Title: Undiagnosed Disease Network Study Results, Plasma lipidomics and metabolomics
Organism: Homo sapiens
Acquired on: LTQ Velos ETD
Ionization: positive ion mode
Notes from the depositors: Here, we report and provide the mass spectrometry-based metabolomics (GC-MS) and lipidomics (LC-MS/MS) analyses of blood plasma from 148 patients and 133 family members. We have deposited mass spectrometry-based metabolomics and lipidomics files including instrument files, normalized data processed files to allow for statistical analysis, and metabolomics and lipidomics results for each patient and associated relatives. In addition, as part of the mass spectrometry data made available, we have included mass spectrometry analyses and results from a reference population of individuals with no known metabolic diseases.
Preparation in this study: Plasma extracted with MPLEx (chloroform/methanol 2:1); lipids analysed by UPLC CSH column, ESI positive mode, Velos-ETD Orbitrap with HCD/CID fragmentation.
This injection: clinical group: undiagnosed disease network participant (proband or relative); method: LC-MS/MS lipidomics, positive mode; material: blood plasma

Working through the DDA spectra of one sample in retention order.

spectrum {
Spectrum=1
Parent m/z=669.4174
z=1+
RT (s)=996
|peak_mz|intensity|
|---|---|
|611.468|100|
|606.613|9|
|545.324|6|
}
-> No confident match or formula.

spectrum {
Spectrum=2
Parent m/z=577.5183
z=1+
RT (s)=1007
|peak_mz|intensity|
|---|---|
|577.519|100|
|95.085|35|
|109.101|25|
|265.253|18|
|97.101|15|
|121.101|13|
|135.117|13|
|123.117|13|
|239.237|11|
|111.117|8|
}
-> Ion formula C37H69O4+; adduct and structure open. Class: Glycerolipids. (p = 1.00).
Peaks:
- 95.085 C7H11+
- 97.101 C7H13+
- 109.101 C8H13+
- 111.117 C8H15+
- 121.101 C9H13+
- 123.117 C9H15+
- 135.117 C10H15+
- 239.237 C16H31O+
- 265.253 C18H33O+
- 577.519 C37H69O4+ (precursor)

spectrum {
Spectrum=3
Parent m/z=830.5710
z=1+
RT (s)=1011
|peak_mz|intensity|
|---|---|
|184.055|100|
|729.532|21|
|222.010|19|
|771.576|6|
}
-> Unassigned.

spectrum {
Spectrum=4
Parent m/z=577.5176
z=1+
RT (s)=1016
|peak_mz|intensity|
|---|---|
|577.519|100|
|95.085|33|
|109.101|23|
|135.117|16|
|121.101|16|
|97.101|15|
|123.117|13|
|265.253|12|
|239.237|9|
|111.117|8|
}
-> Ion formula C37H69O4+; adduct and structure open. Class: Glycerolipids. (p = 1.00).
Peaks:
- 95.085 C7H11+
- 97.101 C7H13+
- 109.101 C8H13+
- 111.117 C8H15+
- 121.101 C9H13+
- 123.117 C9H15+
- 135.117 C10H15+
- 239.237 C16H31O+
- 265.253 C18H33O+
- 577.519 C37H69O4+ (precursor)

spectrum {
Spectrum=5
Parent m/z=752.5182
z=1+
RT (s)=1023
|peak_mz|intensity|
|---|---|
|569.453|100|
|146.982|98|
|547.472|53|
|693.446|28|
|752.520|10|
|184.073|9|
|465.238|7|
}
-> Likely formula C40H76NO8P ([M+Na]+, ion C40H76NNaO8P+). Class: Glycerophospholipids. (p = 0.99).
Peaks:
- 146.982 C2H5NaO4P+
- 465.238 C23H39NaO6P+
- 547.472 C35H63O4+
- 693.446 C37H67NaO8P+ (C3H9N lost)
- 752.520 C40H76NNaO8P+ (precursor)

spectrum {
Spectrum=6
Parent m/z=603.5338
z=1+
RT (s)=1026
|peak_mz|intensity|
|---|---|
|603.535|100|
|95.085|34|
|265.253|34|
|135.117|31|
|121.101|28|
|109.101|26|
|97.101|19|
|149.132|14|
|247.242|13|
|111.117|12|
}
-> Likely formula C39H72O5 ([M+H-H2O]+, ion C39H71O4+). (p = 0.96).
Peaks:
- 95.085 C7H11+
- 97.101 C7H13+
- 109.101 C8H13+
- 111.117 C8H15+
- 121.101 C9H13+
- 135.117 C10H15+
- 149.132 C11H17+
- 247.242 C18H31+
- 265.253 C18H33O+
- 603.535 C39H71O4+ (precursor)

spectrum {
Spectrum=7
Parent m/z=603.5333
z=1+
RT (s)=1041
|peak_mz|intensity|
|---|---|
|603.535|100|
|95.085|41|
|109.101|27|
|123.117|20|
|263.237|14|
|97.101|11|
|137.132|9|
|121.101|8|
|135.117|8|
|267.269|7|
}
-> Likely formula C39H72O5 ([M+H-H2O]+, ion C39H71O4+). Class: Glycerolipids. (p = 0.92).
Peaks:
- 95.085 C7H11+
- 97.101 C7H13+
- 109.101 C8H13+
- 121.101 C9H13+
- 123.117 C9H15+
- 135.117 C10H15+
- 137.132 C10H17+
- 263.237 C18H31O+
- 267.269 C18H35O+
- 603.535 C39H71O4+ (precursor)

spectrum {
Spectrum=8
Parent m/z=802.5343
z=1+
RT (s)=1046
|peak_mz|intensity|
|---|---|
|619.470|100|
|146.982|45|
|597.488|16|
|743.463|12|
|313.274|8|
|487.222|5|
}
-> Likely formula C44H78NO8P ([M+Na]+, ion C44H78NNaO8P+). Class: Glycerophospholipids. (p = 0.99).
Peaks:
- 146.982 C2H5NaO4P+
- 313.274 C19H37O3+
- 487.222 C25H37NaO6P+
- 597.488 C39H65O4+
- 743.463 C41H69NaO8P+ (C3H9N lost)

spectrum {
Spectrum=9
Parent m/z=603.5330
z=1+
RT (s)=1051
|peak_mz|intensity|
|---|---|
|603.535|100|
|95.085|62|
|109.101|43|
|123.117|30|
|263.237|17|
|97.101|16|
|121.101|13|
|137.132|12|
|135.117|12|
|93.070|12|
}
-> Likely formula C39H72O5 ([M+H-H2O]+, ion C39H71O4+). Class: Glycerolipids. (p = 0.92).
Peaks:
- 93.070 C7H9+
- 95.085 C7H11+
- 97.101 C7H13+
- 109.101 C8H13+
- 121.101 C9H13+
- 123.117 C9H15+
- 135.117 C10H15+
- 137.132 C10H17+
- 263.237 C18H31O+
- 603.535 C39H71O4+ (precursor)

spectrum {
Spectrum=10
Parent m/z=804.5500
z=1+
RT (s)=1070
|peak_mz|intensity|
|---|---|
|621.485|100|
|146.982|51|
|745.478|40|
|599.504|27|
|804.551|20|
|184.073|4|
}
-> Likely formula C44H80NO8P ([M+Na]+, ion C44H80NNaO8P+). (p = 0.95).
Peaks:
- 146.982 C2H5NaO4P+
- 599.504 C39H67O4+
- 745.478 C41H71NaO8P+ (C3H9N lost)
- 804.551 C44H80NNaO8P+ (precursor)

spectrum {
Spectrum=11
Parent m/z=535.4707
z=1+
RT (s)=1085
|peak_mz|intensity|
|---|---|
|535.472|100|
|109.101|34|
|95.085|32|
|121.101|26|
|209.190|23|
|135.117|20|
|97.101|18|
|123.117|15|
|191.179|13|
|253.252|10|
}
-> Ion formula C34H63O4+; adduct and structure open. Class: Glycerolipids. (p = 0.95).
Peaks:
- 95.085 C7H11+
- 97.101 C7H13+
- 109.101 C8H13+
- 121.101 C9H13+
- 123.117 C9H15+
- 135.117 C10H15+
- 191.179 C14H23+
- 209.190 C14H25O+
- 253.252 C17H33O+
- 535.472 C34H63O4+ (precursor)

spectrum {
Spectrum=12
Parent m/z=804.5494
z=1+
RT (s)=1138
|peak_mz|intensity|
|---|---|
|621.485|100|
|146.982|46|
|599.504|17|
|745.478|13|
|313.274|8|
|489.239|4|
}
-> Likely formula C44H80NO8P ([M+Na]+, ion C44H80NNaO8P+). (p = 0.95).
Peaks:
- 146.982 C2H5NaO4P+
- 313.274 C19H37O3+
- 489.239 C25H39NaO6P+
- 599.504 C39H67O4+
- 745.478 C41H71NaO8P+ (C3H9N lost)

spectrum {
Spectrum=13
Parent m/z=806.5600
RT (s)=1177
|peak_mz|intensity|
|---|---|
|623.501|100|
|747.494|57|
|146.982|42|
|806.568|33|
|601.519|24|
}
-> Unassigned.

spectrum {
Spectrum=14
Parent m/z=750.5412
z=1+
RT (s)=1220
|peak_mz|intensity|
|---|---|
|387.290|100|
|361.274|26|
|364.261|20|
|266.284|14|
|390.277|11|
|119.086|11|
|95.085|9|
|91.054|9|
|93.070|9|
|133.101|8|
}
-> Ion formula C43H77NO7P+; adduct and structure open. Class: Glycerophospholipids. (p = 1.00).
Peaks:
- 91.054 C7H7+
- 93.070 C7H9+
- 95.085 C7H11+
- 119.086 C9H11+
- 133.101 C10H13+
- 266.284 C18H36N+
- 361.274 C23H37O3+
- 364.261 C18H39NO4P+
- 387.290 C25H39O3+
- 390.277 C20H41NO4P+

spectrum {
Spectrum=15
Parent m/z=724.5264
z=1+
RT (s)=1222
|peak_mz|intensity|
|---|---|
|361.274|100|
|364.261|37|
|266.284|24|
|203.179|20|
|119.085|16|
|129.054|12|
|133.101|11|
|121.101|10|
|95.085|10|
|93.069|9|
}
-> Ion formula C41H75NO7P+; adduct and structure open. (p = 1.00).
Peaks:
- 93.069 C7H9+
- 95.085 C7H11+
- 119.085 C9H11+
- 121.101 C9H13+
- 129.054 C6H9O3+
- 133.101 C10H13+
- 203.179 C15H23+
- 266.284 C18H36N+
- 361.274 C23H37O3+
- 364.261 C18H39NO4P+

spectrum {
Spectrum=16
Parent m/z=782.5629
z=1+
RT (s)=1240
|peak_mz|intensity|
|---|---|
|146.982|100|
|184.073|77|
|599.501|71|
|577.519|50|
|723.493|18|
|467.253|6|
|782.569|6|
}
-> [M+Na]+ of PC 34:1, C42H82NO8P. (p = 0.97).
Peaks:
- 146.982 C2H5NaO4P+
- 467.253 C23H41NaO6P+
- 577.519 C37H69O4+
- 723.493 C39H73NaO8P+ (C3H9N lost)
- 782.569 C42H82NNaO8P+ (precursor)

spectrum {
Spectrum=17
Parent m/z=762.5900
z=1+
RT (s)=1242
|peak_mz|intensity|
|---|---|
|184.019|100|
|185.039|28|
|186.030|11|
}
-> Unassigned.

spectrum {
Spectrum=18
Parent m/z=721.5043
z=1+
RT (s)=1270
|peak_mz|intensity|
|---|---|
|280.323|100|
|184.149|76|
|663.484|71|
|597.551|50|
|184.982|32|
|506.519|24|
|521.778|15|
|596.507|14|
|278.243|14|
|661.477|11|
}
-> Unassigned.

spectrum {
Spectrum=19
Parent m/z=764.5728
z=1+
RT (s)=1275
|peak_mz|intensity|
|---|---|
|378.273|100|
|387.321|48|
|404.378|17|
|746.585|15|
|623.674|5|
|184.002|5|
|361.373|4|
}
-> No annotation.

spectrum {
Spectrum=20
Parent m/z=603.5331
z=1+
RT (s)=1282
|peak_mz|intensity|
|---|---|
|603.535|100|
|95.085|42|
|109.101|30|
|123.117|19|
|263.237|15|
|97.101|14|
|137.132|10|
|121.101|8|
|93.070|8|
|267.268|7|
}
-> Likely formula C39H72O5 ([M+H-H2O]+, ion C39H71O4+). Class: Glycerolipids. (p = 0.92).
Peaks:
- 93.070 C7H9+
- 95.085 C7H11+
- 97.101 C7H13+
- 109.101 C8H13+
- 121.101 C9H13+
- 123.117 C9H15+
- 137.132 C10H17+
- 263.237 C18H31O+
- 267.268 C18H35O+
- 603.535 C39H71O4+ (precursor)

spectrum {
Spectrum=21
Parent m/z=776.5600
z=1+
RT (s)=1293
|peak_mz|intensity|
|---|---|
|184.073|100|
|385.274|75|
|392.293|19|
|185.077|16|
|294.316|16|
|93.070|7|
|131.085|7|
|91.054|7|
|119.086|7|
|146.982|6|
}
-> Ion formula C45H79NO7P+; adduct and structure open. Class: Glycerophospholipids. (p = 0.99).
Peaks:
- 91.054 C7H7+
- 93.070 C7H9+
- 119.086 C9H11+
- 131.085 C10H11+
- 184.073 C5H15NO4P+
- 294.316 C20H40N+
- 385.274 C25H37O3+
- 392.293 C20H43NO4P+

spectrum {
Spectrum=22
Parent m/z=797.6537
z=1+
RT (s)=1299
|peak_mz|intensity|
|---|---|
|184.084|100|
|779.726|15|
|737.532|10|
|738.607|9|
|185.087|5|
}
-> Unassigned.

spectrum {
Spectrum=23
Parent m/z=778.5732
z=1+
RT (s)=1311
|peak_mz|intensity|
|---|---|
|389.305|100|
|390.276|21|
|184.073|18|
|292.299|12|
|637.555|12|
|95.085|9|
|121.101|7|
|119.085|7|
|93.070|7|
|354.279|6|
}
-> Ion formula C45H81NO7P+; adduct and structure open. Class: Glycerophospholipids. (p = 0.96).
Peaks:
- 93.070 C7H9+
- 95.085 C7H11+
- 119.085 C9H11+
- 121.101 C9H13+
- 184.073 C5H15NO4P+
- 292.299 C20H38N+
- 354.279 C24H36NO+
- 389.305 C25H41O3+
- 390.276 C20H41NO4P+
- 637.555 C43H73O3+

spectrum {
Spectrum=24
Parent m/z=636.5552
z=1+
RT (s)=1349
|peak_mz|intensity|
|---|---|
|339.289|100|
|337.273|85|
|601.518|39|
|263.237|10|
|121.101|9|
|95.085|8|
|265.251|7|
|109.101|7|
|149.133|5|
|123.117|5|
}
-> [M+NH4]+ of DG 18:1_18:2, C39H70O5 (rule-based lipid annotation).
Peaks:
- 95.085 C7H11+
- 109.101 C8H13+
- 121.101 C9H13+
- 123.117 C9H15+
- 149.133 C11H17+
- 263.237 C18H31O+
- 337.273 C21H37O3+
- 339.289 C21H39O3+
- 601.518 C39H69O4+ (H2O + NH3 lost)

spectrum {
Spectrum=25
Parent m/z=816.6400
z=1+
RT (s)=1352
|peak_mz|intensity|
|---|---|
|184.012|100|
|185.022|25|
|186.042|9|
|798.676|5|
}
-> No confident match or formula.

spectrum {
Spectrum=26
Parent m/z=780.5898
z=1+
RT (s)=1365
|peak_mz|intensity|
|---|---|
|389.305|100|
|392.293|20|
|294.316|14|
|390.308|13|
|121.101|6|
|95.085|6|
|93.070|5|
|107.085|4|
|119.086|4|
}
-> Ion formula C45H83NO7P+; adduct and structure open. Class: Glycerophospholipids. (p = 1.00).
Peaks:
- 93.070 C7H9+
- 95.085 C7H11+
- 107.085 C8H11+
- 119.086 C9H11+
- 121.101 C9H13+
- 294.316 C20H40N+
- 389.305 C25H41O3+
- 392.293 C20H43NO4P+

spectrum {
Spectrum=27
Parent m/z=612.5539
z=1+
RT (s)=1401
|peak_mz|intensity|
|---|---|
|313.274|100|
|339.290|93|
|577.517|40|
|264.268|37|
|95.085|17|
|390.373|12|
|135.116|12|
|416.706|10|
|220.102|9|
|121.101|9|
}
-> Ion formula C37H74NO5+; adduct and structure open. Class: Glycerolipids. (p = 1.00).
Peaks:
- 95.085 C7H11+
- 121.101 C9H13+
- 135.116 C10H15+
- 264.268 C18H34N+
- 313.274 C19H37O3+
- 339.290 C21H39O3+
- 577.517 C37H69O4+ (H2O + NH3 lost)

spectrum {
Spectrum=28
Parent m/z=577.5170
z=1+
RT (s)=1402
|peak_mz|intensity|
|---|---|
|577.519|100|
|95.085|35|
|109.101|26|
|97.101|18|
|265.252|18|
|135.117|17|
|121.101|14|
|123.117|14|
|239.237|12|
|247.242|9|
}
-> Ion formula C37H69O4+; adduct and structure open. Class: Glycerolipids. (p = 1.00).
Peaks:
- 95.085 C7H11+
- 97.101 C7H13+
- 109.101 C8H13+
- 121.101 C9H13+
- 123.117 C9H15+
- 135.117 C10H15+
- 239.237 C16H31O+
- 247.242 C18H31+
- 265.252 C18H33O+
- 577.519 C37H69O4+ (precursor)

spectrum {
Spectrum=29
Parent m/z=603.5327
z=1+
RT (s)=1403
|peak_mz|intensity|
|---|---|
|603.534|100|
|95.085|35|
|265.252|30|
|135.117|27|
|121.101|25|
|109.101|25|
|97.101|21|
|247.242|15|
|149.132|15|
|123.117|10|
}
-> Likely formula C39H72O5 ([M+H-H2O]+, ion C39H71O4+). (p = 0.96).
Peaks:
- 95.085 C7H11+
- 97.101 C7H13+
- 109.101 C8H13+
- 121.101 C9H13+
- 123.117 C9H15+
- 135.117 C10H15+
- 149.132 C11H17+
- 247.242 C18H31+
- 265.252 C18H33O+
- 603.534 C39H71O4+ (precursor)

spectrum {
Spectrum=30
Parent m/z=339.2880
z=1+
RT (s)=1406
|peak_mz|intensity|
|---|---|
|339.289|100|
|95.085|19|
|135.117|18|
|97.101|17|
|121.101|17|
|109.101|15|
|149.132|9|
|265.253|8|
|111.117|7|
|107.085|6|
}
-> Ion formula C21H39O3+; adduct and structure open. (p = 1.00).
Peaks:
- 95.085 C7H11+
- 97.101 C7H13+
- 107.085 C8H11+
- 109.101 C8H13+
- 111.117 C8H15+
- 121.101 C9H13+
- 135.117 C10H15+
- 149.132 C11H17+
- 265.253 C18H33O+ (C3H6O2 lost)
- 339.289 C21H39O3+ (precursor)

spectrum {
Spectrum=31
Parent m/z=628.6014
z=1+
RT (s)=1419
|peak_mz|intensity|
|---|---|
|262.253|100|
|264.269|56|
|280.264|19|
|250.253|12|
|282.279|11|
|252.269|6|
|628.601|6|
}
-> Ion formula C42H78NO2+; adduct and structure open. (p = 0.99).
Peaks:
- 250.253 C17H32N+
- 252.269 C17H34N+
- 262.253 C18H32N+
- 264.269 C18H34N+
- 280.264 C18H34NO+
- 282.279 C18H36NO+
- 628.601 C42H78NO2+ (precursor)

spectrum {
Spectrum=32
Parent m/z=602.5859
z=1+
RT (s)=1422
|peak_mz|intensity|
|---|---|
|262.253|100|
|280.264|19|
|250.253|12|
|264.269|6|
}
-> Ion formula C40H76NO2+; adduct and structure open. (p = 1.00).
Peaks:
- 250.253 C17H32N+
- 262.253 C18H32N+
- 264.269 C18H34N+
- 280.264 C18H34NO+

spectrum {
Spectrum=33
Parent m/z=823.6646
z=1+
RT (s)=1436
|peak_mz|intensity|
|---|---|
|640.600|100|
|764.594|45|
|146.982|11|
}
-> Likely formula C46H93N2O6P ([M+Na]+, ion C46H93N2NaO6P+). Class: Sphingolipids. (p = 0.92).
Peaks:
- 146.982 C2H5NaO4P+
- 764.594 C43H84NNaO6P+ (C3H9N lost)

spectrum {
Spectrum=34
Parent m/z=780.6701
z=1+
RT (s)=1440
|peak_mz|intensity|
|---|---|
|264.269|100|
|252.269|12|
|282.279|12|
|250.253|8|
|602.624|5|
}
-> Likely formula C47H91NO8 ([M+H-H2O]+, ion C47H90NO7+). Class: Sphingolipids. (p = 0.99).
Peaks:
- 250.253 C17H32N+
- 252.269 C17H34N+
- 264.269 C18H34N+
- 282.279 C18H36NO+
- 602.624 C41H80NO+

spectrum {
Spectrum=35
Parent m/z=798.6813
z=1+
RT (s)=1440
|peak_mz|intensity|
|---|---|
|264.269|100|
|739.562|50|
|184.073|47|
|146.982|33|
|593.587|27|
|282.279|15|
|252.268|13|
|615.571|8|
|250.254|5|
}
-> HexCer 18:1;O2/23:0, C47H91NO8, [M+H]+; hexosylceramide by its class-specific fragments.
Peaks:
- 250.254 C17H32N+
- 252.268 C17H34N+
- 264.269 C18H34N+
- 282.279 C18H36NO+
- 593.587 C39H77O3+

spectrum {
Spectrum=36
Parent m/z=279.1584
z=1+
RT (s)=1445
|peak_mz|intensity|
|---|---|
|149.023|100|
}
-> Likely formula C16H22O4 ([M+H]+, ion C16H23O4+). (p = 0.91).
Peaks:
- 149.023 C8H5O3+
Candidates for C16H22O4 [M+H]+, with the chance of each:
- Dibutyl phthalate, CCCCOC(=O)c1ccccc1C(=O)OCCCC 0.29
- Diisobutyl phthalate, CC(C)COC(=O)c1ccccc1C(=O)OCC(C)C 0.09
- Octyl hydrogen phthalate, CCCCCCCCOC(=O)c1ccccc1C(=O)O 0.07
- something else 0.55

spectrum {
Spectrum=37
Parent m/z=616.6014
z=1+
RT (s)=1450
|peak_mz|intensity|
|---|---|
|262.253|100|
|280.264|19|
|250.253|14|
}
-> Ion formula C41H78NO2+; adduct and structure open. Class: Fatty Acyls. (p = 0.99).
Peaks:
- 250.253 C17H32N+
- 262.253 C18H32N+
- 280.264 C18H34NO+

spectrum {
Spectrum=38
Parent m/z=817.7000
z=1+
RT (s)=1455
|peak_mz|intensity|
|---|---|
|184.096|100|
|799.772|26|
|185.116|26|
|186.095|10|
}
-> Unassigned.
